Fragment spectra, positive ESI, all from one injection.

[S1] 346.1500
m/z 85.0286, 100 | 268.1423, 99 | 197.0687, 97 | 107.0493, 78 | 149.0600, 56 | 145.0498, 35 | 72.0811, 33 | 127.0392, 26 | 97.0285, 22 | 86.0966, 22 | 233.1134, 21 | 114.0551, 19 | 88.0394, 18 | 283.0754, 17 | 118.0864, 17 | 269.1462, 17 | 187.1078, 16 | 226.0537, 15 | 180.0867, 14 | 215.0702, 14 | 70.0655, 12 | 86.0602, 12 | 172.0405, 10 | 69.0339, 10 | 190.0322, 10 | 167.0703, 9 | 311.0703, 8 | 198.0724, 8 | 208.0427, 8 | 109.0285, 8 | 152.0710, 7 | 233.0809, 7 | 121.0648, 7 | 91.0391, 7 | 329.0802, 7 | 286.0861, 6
Ion formula C15H24NO8+; adduct and structure open. Confidence 1.00. Observed at 1.6 min.
Annotated peaks: 69.0339 C4H5O+; 85.0286 C4H5O2+; 91.0391 C3H7O3+; 97.0285 C5H5O2+; 107.0493 C7H7O+; 109.0285 C6H5O2+; 121.0648 C8H9O+; 127.0392 C6H7O3+; 145.0498 C6H9O4+; 149.0600 C9H9O2+; 152.0710 C8H10NO2+; 167.0703 C9H11O3+; 172.0405 C10H6NO2+; 180.0867 C6H14NO5+; 197.0687 C9H11NO4+•; 215.0702 C13H11O3+; 233.0809 C13H13O4+

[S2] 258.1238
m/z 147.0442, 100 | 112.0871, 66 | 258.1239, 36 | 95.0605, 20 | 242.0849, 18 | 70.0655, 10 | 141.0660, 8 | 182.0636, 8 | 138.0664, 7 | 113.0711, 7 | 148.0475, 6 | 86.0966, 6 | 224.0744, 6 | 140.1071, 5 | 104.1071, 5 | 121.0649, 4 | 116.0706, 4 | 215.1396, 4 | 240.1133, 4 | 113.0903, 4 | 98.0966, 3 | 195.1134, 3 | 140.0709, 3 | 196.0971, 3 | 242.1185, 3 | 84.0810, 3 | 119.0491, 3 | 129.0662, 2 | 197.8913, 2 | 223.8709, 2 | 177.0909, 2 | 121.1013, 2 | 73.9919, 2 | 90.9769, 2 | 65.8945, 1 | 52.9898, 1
C14H16N3O2+; most likely C14H15N3O2 as [M+H]+. No structure assigned. Class: Cinnamic acids and derivatives. Confidence 0.94. Observed at 1.6 min.
Annotated peaks: 70.0655 C4H8N+; 95.0605 C5H7N2+; 112.0871 C5H10N3+; 113.0711 C5H9N2O+; 116.0706 C5H10NO2+; 121.0649 C8H9O+; 138.0664 C6H8N3O+; 141.0660 C6H9N2O2+; 147.0442 C9H7O2+; 258.1239 C14H16N3O2+ precursor

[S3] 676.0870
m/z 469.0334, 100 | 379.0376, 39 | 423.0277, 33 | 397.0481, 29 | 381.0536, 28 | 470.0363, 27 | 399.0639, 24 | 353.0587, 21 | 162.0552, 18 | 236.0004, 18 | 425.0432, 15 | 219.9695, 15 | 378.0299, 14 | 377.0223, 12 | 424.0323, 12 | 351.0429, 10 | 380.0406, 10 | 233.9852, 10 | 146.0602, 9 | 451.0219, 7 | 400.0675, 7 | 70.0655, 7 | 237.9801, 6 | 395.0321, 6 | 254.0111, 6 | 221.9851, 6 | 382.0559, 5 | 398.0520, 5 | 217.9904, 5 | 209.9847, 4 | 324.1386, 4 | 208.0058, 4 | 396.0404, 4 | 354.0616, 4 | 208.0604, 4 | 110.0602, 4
Unassigned. Observed at 1.9 min.

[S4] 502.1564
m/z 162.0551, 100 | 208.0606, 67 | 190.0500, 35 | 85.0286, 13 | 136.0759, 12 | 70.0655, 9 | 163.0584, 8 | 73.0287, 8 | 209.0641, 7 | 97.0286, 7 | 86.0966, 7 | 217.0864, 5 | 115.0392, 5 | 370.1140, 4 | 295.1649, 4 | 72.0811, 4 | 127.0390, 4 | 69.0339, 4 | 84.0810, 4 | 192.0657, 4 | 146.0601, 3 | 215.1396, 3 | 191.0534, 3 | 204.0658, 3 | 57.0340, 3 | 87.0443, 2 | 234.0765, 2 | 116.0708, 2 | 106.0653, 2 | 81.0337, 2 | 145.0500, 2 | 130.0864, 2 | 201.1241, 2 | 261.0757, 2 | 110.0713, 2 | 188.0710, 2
Ion formula C21H28NO13+; adduct and structure open. Class: Indoles and derivatives. Confidence 1.00. Observed at 1.9 min.
Annotated peaks: 70.0655 C4H8N+; 72.0811 C4H10N+; 73.0287 C3H5O2+; 85.0286 C4H5O2+; 86.0966 C5H12N+; 97.0286 C5H5O2+; 115.0392 C5H7O3+; 127.0390 C6H7O3+; 136.0759 C8H10NO+; 162.0551 C9H8NO2+; 190.0500 C10H8NO3+; 208.0606 C10H10NO4+; 217.0864 C13H13O3+; 370.1140 C16H20NO9+

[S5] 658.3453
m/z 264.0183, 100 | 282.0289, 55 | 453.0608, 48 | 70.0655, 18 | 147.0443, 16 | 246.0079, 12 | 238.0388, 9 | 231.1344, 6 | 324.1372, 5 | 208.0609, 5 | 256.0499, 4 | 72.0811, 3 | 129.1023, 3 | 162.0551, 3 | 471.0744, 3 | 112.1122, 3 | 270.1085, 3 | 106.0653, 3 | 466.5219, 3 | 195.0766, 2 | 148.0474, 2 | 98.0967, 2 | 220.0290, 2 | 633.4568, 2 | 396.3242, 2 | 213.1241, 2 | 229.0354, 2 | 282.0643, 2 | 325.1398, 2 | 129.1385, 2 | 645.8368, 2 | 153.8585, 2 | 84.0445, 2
Unknown. Observed at 1.9 min.

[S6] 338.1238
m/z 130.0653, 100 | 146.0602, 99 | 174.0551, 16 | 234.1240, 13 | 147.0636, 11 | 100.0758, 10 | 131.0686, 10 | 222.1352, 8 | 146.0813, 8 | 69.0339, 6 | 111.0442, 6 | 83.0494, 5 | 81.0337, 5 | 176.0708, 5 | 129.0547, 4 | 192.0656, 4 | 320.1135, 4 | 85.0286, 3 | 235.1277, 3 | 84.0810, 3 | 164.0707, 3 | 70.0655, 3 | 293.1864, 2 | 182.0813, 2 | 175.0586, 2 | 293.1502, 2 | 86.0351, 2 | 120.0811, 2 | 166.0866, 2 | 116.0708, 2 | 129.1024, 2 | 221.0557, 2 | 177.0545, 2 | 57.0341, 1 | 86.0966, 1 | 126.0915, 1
C16H20NO7+; most likely C16H19NO7 as [M+H]+. No structure assigned. Confidence 0.98. Observed at 1.9 min.
Annotated peaks: 69.0339 C4H5O+; 81.0337 C5H5O+; 83.0494 C5H7O+; 100.0758 C5H10NO+; 111.0442 C6H7O2+; 129.0547 C6H9O3+; 130.0653 C9H8N+; 146.0602 C9H8NO+; 146.0813 C6H12NO3+; 174.0551 C10H8NO2+; 176.0708 C10H10NO2+; 192.0656 C10H10NO3+

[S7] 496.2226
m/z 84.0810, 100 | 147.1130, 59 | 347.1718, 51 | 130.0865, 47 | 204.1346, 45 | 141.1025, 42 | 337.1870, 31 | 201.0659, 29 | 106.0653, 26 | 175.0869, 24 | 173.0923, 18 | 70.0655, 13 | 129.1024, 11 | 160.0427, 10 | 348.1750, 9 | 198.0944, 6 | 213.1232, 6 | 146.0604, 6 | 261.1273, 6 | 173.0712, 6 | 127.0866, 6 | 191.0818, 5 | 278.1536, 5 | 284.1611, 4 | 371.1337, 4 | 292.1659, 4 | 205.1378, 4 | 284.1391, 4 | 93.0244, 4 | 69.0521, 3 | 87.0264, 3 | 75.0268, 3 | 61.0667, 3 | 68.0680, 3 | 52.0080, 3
C22H34N5O6S+; most likely C22H33N5O6S as [M+H]+. No structure assigned. Confidence 0.98. Observed at 1.6 min.
Chance of each structure for C22H33N5O6S [M+H]+: CC1(C)SC(C(NC(=O)C(N)c2ccccc2)C(=O)NCCCCC(N)C(=O)O)NC1C(=O)O (in silico): 0.22; something else: 0.78
Annotated peaks: 70.0655 C4H8N+; 84.0810 C5H10N+; 106.0653 C7H8N+; 127.0866 C6H11N2O+; 129.1024 C6H13N2O+; 130.0865 C6H12NO2+; 141.1025 C7H13N2O+; 146.0604 C9H8NO+; 147.1130 C6H15N2O2+; 160.0427 C6H10NO2S+; 173.0712 C10H9N2O+; 173.0923 C7H13N2O3+; 175.0869 C10H11N2O+; 191.0818 C10H11N2O2+; 198.0944 C10H16NOS+; 204.1346 C8H18N3O3+; 213.1232 C10H17N2O3+; 284.1611 C13H22N3O4+; 292.1659 C15H22N3O3+; 337.1870 C16H25N4O4+; 347.1718 C17H23N4O4+

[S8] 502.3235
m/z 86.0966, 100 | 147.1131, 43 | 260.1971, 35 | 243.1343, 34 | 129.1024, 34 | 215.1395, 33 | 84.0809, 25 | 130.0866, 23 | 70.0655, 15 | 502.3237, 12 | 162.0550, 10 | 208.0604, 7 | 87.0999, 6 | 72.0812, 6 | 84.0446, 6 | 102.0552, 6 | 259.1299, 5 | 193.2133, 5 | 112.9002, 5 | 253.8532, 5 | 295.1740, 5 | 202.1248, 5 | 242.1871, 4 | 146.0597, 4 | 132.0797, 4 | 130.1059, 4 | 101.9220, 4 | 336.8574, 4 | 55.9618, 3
C23H44N5O7+; most likely C23H43N5O7 as [M+H]+. No structure assigned. Class: Polypeptides. Confidence 0.98. Observed at 1.5 min.
Annotated peaks: 70.0655 C4H8N+; 72.0812 C4H10N+; 84.0446 C4H6NO+; 84.0809 C5H10N+; 86.0966 C5H12N+; 102.0552 C4H8NO2+; 129.1024 C6H13N2O+; 130.0866 C6H12NO2+; 146.0597 C9H8NO+; 147.1131 C6H15N2O2+; 162.0550 C9H8NO2+; 208.0604 C10H10NO4+; 215.1395 C10H19N2O3+; 242.1871 C12H24N3O2+; 243.1343 C11H19N2O4+; 259.1299 C11H19N2O5+; 260.1971 C12H26N3O3+; 502.3237 C23H44N5O7+ precursor

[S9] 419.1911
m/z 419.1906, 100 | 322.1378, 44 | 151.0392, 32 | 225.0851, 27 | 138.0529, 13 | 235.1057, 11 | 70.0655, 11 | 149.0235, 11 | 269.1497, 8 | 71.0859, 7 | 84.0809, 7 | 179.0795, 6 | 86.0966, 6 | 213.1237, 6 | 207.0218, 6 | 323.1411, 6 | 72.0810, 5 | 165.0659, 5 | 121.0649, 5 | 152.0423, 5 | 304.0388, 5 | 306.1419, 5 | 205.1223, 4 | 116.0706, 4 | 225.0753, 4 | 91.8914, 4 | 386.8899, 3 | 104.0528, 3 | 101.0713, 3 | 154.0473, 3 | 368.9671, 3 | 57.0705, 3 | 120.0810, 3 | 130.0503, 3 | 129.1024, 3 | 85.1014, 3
C18H28N4NaO6+; most likely C18H28N4O6 as [M+Na]+. No structure assigned. Class: Polypeptides. Confidence 0.97. Observed at 1.6 min.
Annotated peaks: 57.0705 C4H9+; 70.0655 C4H8N+; 71.0859 C5H11+; 72.0810 C4H10N+; 84.0809 C5H10N+; 85.1014 C6H13+; 86.0966 C5H12N+; 101.0713 C4H9N2O+; 116.0706 C5H10NO2+; 120.0810 C8H10N+; 121.0649 C8H9O+; 129.1024 C6H13N2O+; 130.0503 C5H8NO3+; 138.0529 C5H9NNaO2+; 149.0235 C8H5O3+; 151.0392 C8H7O3+; 154.0473 C5H9NNaO3+; 165.0659 C8H9N2O2+; 179.0795 C7H12N2NaO2+; 205.1223 C13H17O2+; 213.1237 C10H17N2O3+; 225.0851 C8H14N2NaO4+; 235.1057 C10H16N2NaO3+; 269.1497 C13H21N2O4+; 306.1419 C13H21N3NaO4+; 322.1378 C13H21N3NaO5+ (C5H7NO lost); 419.1906 C18H28N4NaO6+ precursor

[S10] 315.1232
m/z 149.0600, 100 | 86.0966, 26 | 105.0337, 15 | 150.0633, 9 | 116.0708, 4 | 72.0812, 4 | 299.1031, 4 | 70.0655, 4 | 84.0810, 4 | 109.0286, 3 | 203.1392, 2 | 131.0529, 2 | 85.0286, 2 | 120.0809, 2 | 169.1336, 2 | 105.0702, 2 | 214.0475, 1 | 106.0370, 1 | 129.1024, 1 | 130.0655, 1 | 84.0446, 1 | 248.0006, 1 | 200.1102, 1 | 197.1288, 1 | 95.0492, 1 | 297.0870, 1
No annotation. Observed at 2.1 min.

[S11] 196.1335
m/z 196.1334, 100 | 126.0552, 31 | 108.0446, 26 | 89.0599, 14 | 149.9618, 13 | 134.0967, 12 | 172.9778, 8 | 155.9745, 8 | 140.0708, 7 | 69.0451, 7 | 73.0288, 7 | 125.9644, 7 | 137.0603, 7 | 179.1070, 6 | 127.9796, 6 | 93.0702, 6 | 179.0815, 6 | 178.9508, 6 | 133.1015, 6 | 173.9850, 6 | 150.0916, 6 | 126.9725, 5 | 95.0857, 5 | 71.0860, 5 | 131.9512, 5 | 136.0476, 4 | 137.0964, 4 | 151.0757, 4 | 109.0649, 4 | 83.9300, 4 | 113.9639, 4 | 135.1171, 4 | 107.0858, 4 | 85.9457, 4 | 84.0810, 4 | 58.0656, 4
Ion formula C11H18NO2+; adduct and structure open. Confidence 0.97. Observed at 1.7 min.
Annotated peaks: 58.0656 C3H8N+; 71.0860 C5H11+; 73.0288 C3H5O2+; 84.0810 C5H10N+; 93.0702 C7H9+; 95.0857 C7H11+; 107.0858 C8H11+ (C3H7NO2 lost); 108.0446 C6H6NO+ (C5H12O lost); 109.0649 C7H9O+ (C4H9NO lost); 126.0552 C6H8NO2+ (C5H10 lost); 133.1015 C10H13+ (CH5NO2 lost); 134.0967 C9H12N+ (C2H6O2 lost); 135.1171 C10H15+ (CH3NO2 lost); 137.0603 C8H9O2+ (C3H9N lost); 137.0964 C9H13O+ (C2H5NO lost); 140.0708 C7H10NO2+ (C4H8 lost); 150.0916 C9H12NO+ (C2H6O lost); 151.0757 C9H11O2+ (C2H7N lost); 179.1070 C11H15O2+ (NH3 lost); 196.1334 C11H18NO2+ precursor

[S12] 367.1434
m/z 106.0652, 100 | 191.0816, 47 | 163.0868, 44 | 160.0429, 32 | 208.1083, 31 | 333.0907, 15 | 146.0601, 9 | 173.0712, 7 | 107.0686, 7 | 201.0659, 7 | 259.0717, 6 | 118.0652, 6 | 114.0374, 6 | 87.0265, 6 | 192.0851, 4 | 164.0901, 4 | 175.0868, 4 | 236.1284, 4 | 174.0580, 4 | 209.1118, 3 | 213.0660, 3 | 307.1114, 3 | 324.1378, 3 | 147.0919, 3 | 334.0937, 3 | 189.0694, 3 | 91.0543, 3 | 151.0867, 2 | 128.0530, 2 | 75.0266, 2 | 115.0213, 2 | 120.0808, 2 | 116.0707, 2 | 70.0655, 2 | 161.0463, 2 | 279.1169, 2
C16H23N4O4S+; most likely C16H22N4O4S as [M+H]+. No structure assigned. Confidence 0.96. Observed at 1.9 min.
Annotated peaks: 87.0265 C4H7S+; 106.0652 C7H8N+; 114.0374 C5H8NS+; 118.0652 C8H8N+; 146.0601 C9H8NO+; 160.0429 C6H10NO2S+; 163.0868 C9H11N2O+; 173.0712 C10H9N2O+; 191.0816 C10H11N2O2+; 208.1083 C10H14N3O2+; 259.0717 C13H11N2O4+

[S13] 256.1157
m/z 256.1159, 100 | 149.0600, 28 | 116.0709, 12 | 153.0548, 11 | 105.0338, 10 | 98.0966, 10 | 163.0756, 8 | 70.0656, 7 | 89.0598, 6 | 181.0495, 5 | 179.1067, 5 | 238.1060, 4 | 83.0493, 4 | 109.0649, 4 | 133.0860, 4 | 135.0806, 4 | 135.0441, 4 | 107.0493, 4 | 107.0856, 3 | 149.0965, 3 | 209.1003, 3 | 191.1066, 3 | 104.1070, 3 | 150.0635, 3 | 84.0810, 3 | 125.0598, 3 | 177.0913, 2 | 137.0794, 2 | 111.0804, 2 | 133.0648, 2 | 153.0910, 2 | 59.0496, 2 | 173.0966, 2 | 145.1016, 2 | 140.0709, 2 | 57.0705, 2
Ion formula C10H19NNaO5+; adduct and structure open. Another ion of the same compound would help confirm this. Confidence 0.94. Observed at 1.8 min.
Annotated peaks: 57.0705 C4H9+; 59.0496 C3H7O+; 70.0656 C4H8N+; 83.0493 C5H7O+; 84.0810 C5H10N+; 89.0598 C4H9O2+; 98.0966 C6H12N+; 104.1070 C5H14NO+; 105.0338 C7H5O+; 107.0493 C7H7O+; 107.0856 C8H11+; 109.0649 C7H9O+; 111.0804 C7H11O+; 116.0709 C5H10NO2+; 125.0598 C7H9O2+; 133.0648 C9H9O+; 133.0860 C6H13O3+; 135.0441 C8H7O2+; 135.0806 C9H11O+; 140.0709 C7H10NO2+; 149.0600 C9H9O2+; 153.0548 C8H9O3+; 153.0910 C9H13O2+; 163.0756 C10H11O2+ (H8NNaO3 lost); 238.1060 C10H17NNaO4+ (H2O lost); 256.1159 C10H19NNaO5+ precursor

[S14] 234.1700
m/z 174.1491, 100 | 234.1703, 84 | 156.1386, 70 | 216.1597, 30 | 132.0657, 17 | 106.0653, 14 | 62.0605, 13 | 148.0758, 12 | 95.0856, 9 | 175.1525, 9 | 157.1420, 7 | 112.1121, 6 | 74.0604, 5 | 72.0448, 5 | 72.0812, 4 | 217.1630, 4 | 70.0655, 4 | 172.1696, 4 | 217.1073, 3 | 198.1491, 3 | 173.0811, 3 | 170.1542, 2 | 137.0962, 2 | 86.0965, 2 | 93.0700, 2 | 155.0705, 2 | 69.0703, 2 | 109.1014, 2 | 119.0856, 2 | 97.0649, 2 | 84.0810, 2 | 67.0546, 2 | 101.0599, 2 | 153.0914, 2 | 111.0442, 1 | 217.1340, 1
Ion formula C11H24NO4+; adduct and structure open. Confidence 1.00. Observed at 1.9 min.
Annotated peaks: 62.0605 C2H8NO+; 72.0448 C3H6NO+; 72.0812 C4H10N+; 74.0604 C3H8NO+; 95.0856 C7H11+; 106.0653 C7H8N+; 112.1121 C7H14N+; 132.0657 C5H10NO3+; 156.1386 C9H18NO+ (C2H6O3 lost); 174.1491 C9H20NO2+ (C2H4O2 lost); 216.1597 C11H22NO3+ (H2O lost); 234.1703 C11H24NO4+ precursor

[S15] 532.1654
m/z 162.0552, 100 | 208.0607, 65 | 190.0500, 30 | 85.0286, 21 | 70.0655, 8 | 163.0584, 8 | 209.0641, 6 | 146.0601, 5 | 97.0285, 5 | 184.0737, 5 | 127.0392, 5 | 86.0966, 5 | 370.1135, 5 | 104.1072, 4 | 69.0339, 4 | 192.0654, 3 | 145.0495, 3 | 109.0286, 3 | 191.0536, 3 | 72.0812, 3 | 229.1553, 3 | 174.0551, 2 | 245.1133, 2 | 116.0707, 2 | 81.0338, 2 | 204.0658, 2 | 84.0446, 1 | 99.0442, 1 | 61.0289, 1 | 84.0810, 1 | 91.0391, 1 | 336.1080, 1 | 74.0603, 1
C22H30NO14+; most likely C22H29NO14 as [M+H]+. No structure assigned. Confidence 0.95. Observed at 2.0 min.
Annotated peaks: 70.0655 C4H8N+; 85.0286 C4H5O2+; 86.0966 C5H12N+; 97.0285 C5H5O2+; 127.0392 C6H7O3+; 146.0601 C9H8NO+; 162.0552 C9H8NO2+; 190.0500 C10H8NO3+; 208.0607 C10H10NO4+; 370.1135 C16H20NO9+

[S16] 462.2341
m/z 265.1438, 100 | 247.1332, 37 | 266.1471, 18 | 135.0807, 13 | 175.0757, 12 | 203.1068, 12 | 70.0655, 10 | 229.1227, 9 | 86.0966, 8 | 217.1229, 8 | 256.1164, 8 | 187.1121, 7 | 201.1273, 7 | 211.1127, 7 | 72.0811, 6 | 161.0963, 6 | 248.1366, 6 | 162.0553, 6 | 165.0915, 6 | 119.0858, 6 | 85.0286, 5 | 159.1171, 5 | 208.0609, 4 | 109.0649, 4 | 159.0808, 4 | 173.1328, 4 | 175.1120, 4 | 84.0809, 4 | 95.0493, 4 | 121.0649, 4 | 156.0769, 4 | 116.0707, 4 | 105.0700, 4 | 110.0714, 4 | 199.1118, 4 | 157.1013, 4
C21H36NO10+; most likely C21H32O10 as [M+NH4]+. No structure assigned. Class: Prenol lipids. Confidence 0.97. Observed at 1.8 min.
Chance of each structure for C21H32O10 [M+NH4]+: dihydrophaseic acid 4-O-glucoside, CC(C=CC1(O)C2(C)COC1(C)CC(OC1OC(CO)C(O)C(O)C1O)C2)=CC(=O)O: 0.27; CC1C2(OC3OC(CO)C(O)C(O)C3O)CC34CC(=O)OC3(CC(O)C4C)C1(C)CO2: 0.05; something else: 0.68
Annotated peaks: 85.0286 C4H5O2+; 95.0493 C6H7O+; 109.0649 C7H9O+; 119.0858 C9H11+; 121.0649 C8H9O+; 135.0807 C9H11O+; 159.0808 C11H11O+; 159.1171 C12H15+; 161.0963 C11H13O+; 162.0553 C9H8NO2+; 165.0915 C10H13O2+; 173.1328 C13H17+; 175.0757 C11H11O2+; 175.1120 C12H15O+; 187.1121 C13H15O+; 201.1273 C14H17O+; 203.1068 C13H15O2+; 208.0609 C10H10NO4+; 211.1127 C15H15O+; 217.1229 C14H17O2+; 229.1227 C15H17O2+; 247.1332 C15H19O3+; 265.1438 C15H21O4+

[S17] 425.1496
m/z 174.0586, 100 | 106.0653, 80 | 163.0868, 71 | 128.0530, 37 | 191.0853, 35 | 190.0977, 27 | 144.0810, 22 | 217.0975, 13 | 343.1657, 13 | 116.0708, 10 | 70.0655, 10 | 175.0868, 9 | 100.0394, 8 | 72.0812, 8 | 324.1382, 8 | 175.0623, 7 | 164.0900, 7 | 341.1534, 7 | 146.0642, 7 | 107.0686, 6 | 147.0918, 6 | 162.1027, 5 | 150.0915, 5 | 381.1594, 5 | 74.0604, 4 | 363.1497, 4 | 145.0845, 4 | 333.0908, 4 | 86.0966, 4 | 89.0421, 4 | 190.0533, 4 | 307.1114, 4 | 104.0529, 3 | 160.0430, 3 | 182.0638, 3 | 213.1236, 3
C18H25N4O6S+; most likely C18H24N4O6S as [M+H]+. No structure assigned. Confidence 0.98. Observed at 1.9 min.
Annotated peaks: 70.0655 C4H8N+; 72.0812 C4H10N+; 74.0604 C3H8NO+; 86.0966 C5H12N+; 100.0394 C4H6NO2+; 106.0653 C7H8N+; 116.0708 C5H10NO2+; 128.0530 C6H10NS+; 144.0810 C10H10N+; 146.0642 C6H12NOS+; 147.0918 C9H11N2+; 150.0915 C9H12NO+; 162.1027 C9H12N3+; 163.0868 C9H11N2O+; 174.0586 C7H12NO2S+; 175.0868 C10H11N2O+; 190.0977 C10H12N3O+; 217.0975 C12H13N2O2+; 324.1382 C15H22N3O3S+; 333.0908 C16H17N2O4S+ (C2H8N2O2 lost); 341.1534 C16H25N2O4S+ (C2N2O2 lost); 363.1497 C17H23N4O3S+ (CH2O3 lost); 381.1594 C17H25N4O4S+ (CO2 lost)

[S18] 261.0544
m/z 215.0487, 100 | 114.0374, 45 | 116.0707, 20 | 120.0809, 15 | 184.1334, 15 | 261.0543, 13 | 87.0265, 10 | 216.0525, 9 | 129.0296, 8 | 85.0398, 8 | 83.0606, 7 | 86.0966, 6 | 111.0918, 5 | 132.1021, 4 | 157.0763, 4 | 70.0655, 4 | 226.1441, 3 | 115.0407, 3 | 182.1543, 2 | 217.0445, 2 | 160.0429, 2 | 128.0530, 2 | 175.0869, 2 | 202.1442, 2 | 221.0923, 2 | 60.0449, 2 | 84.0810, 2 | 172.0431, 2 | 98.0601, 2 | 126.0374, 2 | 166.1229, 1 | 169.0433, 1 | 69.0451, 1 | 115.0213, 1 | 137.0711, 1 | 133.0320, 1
C9H13N2O5S+; most likely C9H12N2O5S as [M+H]+. No structure assigned. Confidence 0.96. Observed at 2.1 min.
Chance of each structure for C9H12N2O5S [M+H]+: CC1(C)SC2C(C(=O)O)NC(=O)N2C1C(=O)O: 0.34; something else: 0.66
Annotated peaks: 83.0606 C4H7N2+; 85.0398 C3H5N2O+; 87.0265 C4H7S+; 111.0918 C6H11N2+; 114.0374 C5H8NS+; 116.0707 C5H10NO2+; 120.0809 C8H10N+; 129.0296 C4H5N2O3+; 215.0487 C8H11N2O3S+ (CH2O2 lost); 261.0543 C9H13N2O5S+ precursor

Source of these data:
Organism or sample type: Mus musculus
Instrument: Q Exactive
Preparation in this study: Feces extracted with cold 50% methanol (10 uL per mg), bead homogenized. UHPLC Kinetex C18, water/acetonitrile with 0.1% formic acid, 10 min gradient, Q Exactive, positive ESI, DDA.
Method: C18 positive mode DDA Q Exactive
Material: feces
Study: Maternal Infant Mouse Antibiotics
Accession: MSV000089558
